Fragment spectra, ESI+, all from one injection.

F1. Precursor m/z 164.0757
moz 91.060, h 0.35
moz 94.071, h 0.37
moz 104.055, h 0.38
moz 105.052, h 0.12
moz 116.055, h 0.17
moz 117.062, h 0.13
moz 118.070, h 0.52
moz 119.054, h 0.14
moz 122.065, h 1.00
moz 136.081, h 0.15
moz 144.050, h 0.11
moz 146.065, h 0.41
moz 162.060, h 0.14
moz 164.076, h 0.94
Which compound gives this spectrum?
Ion formula C6H14NO2S+; adduct and structure open. Confidence 0.90. Observed at 191 s.
Peak assignments: 116.055 C5H10NS+ loss of CH4O2; 118.070 C5H12NS+ loss of CH2O2; 119.054 C5H11OS+ loss of CH3NO; 122.065 C4H12NOS+ loss of C2H2O; 136.081 C5H14NOS+ loss of CO; 146.065 C6H12NOS+ loss of H2O; 164.076 C6H14NO2S+ (precursor)

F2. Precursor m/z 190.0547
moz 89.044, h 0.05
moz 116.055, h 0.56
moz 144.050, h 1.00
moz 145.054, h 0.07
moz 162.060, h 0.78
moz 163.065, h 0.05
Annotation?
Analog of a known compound (CC(CC(=O)O)NC1CCSC1=O); mass difference -14.0157, -CH2. That gives C7H11NO3S ([M+H]+). Reads as one CH2 fewer (demethylated form or lower homolog). The scaffold is a hypothesis. Observed at 217 s.
Peak assignments: 116.055 C5H10NS+ loss of C2H2O3; 144.050 C6H10NOS+ loss of CH2O2; 162.060 C6H12NO2S+ loss of CO

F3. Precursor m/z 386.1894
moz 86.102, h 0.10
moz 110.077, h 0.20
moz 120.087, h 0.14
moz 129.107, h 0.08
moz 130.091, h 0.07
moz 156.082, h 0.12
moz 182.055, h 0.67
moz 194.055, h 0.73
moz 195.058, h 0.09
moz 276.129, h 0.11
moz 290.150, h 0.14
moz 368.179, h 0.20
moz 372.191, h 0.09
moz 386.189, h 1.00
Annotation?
Formula only (level 4): C21H24FN3O3, [M+H]+. Observed at 219 s.
Peak assignments: 129.107 C8H14F+; 290.150 C15H20N3O3+ loss of C6H5F; 368.179 C21H23FN3O2+ loss of H2O; 386.189 C21H25FN3O3+ (precursor)

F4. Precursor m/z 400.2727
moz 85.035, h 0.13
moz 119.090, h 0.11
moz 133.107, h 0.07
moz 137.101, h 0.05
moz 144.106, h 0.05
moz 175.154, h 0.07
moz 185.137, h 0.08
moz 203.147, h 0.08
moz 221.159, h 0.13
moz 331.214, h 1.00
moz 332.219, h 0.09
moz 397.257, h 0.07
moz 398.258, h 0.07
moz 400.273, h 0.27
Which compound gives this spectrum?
Ion formula C21H38NO6+; adduct and structure open. Confidence 0.98. Observed at 282 s.
Peak assignments: 331.214 C17H31O6+ loss of C4H7N; 400.273 C21H38NO6+ (precursor)

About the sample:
Sample origin: Mus musculus
MS platform: impact
Study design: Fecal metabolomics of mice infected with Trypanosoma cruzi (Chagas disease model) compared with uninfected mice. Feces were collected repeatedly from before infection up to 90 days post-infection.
Treatment: Trypanosoma cruzi infection (CL+Luc)
Material: feces
Health: Chagas disease (infected)
Latitude and longitude as deposited: 32.84 N, 117.26 W
Time: day 17 post-infection
Infection phase: post
Method: LC-MS C18 positive ESI, maXis Impact
Extract: 50% methanol
